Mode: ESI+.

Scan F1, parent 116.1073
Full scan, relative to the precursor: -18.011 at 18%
strong (>30%): 72.0810 [C4H10N+ (C2H4O lost)]
medium (5-30%): 74.0967 [C4H12N+ (C2H2O lost)] 98.0967 [C6H12N+ (H2O lost)] 116.1074 [precursor]
Interpretation: Ion formula C6H14NO+; adduct and structure open. Retention 689 s. Energy setting: 30.

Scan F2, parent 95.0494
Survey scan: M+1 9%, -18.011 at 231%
strong (>30%): 95.0494 [precursor]
medium (5-30%): 53.0390 [C4H5+ (C2H2O lost)]
weak (<5%): 50.9165 67.0546 [C5H7+ (CO lost)]
Interpretation: Ion formula C6H7O+; adduct and structure open. Retention 689 s. Energy setting: 30.
Candidates for C6H6O [M+H]+, with the chance of each: 2-methyl-4-methylidenecyclobut-2-en-1-one, C=C1C=C(C)C1=O, p=0.06; 1-ethynylcyclopropane-1-carbaldehyde, C#CC1(C=O)CC1, p=0.04; not listed, p=0.90

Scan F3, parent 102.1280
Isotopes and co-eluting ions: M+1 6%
strong (>30%): 102.1281 [precursor]
medium (5-30%): 58.0656 [C3H8N+ (C3H8 lost)] 60.0811 [C3H10N+ (C3H6 lost)] 74.0966 [C4H12N+ (C2H4 lost)]
weak (<5%): 70.0026 72.0811 [C4H10N+ (C2H6 lost)] 74.0602 97.0080
Interpretation: Ion formula C6H16N+; adduct and structure open. Likely class: Organonitrogen compounds. Retention 689 s. Energy setting: 30.

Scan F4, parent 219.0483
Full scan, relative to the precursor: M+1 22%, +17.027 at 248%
strong (>30%): 95.0495 [C6H7O+ (C6H4OS lost)] 141.0009 [C6H5O2S+ (C6H6 lost)] 219.0482 [precursor]
medium (5-30%): 53.0390 [C4H5+ (C8H6O2S lost)] 105.0451
weak (<5%): 77.0390
Interpretation: Ion formula C12H11O2S+; adduct and structure open. Retention 690 s. Energy setting: 30.

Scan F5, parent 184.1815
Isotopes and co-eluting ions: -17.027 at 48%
strong (>30%): 72.0810 [C4H10N+ (C6H12N2 lost)] 113.1077 [C6H13N2+ (C4H9N lost)]
medium (5-30%): 96.0807 [C6H10N+ (C4H12N2 lost)] 184.1818 [precursor]
weak (<5%): 113.9638 131.9745 139.1234 [C8H15N2+ (C2H7N lost)] 160.9711
Interpretation: Ion formula C10H22N3+; adduct and structure open. Retention 691 s. Energy setting: 30.

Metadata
Organism or sample type: Homo sapiens
Acquired on: Thermo Q Exactive Plus Orbitrap
Time: time point 6
Method: HILIC, positive mode
Material: jejunum lumen supernatant
Sample metadata: factor: Time point 6
Project: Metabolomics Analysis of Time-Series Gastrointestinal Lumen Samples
